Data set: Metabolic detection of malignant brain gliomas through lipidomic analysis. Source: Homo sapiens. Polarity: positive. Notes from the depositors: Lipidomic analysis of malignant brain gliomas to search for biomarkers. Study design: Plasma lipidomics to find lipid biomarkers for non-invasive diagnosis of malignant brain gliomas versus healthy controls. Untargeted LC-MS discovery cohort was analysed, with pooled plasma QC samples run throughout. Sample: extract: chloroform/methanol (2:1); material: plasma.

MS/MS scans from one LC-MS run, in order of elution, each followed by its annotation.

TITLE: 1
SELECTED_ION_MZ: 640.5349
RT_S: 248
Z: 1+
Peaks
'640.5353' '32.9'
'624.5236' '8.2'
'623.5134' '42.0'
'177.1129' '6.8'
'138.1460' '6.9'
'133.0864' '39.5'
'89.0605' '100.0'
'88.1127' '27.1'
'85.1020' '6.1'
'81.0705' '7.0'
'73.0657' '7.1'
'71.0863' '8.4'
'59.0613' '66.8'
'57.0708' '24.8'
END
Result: Ion formula C34H74NO9+; adduct and structure open. Class: Organooxygen compounds. (p = 0.99).
Assigned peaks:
m/z 57.0708 C4H9+
m/z 71.0863 C5H11+
m/z 73.0657 C4H9O+
m/z 81.0705 C6H9+
m/z 85.1020 C6H13+
m/z 623.5134 C34H71O9+ (NH3 lost)
m/z 640.5353 C34H74NO9+ precursor

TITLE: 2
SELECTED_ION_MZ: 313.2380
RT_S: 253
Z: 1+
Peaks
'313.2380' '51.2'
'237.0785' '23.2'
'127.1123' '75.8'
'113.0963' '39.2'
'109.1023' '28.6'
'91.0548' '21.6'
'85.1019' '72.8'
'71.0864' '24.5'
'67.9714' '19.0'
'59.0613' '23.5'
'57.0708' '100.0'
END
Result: Ion formula C18H33O4+; adduct and structure open. (p = 0.91).
Assigned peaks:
m/z 57.0708 C4H9+
m/z 71.0864 C5H11+
m/z 85.1019 C6H13+
m/z 91.0548 C7H7+
m/z 109.1023 C8H13+
m/z 113.0963 C7H13O+
m/z 127.1123 C8H15O+
m/z 313.2380 C18H33O4+ precursor

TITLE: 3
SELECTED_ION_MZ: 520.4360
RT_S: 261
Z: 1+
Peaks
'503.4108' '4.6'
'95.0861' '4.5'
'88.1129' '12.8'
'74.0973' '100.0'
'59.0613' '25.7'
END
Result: Precursor ion composition C32H58NO4+; no structure assigned.
Assigned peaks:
m/z 95.0861 C7H11+
m/z 503.4108 C32H55O4+ (NH3 lost)
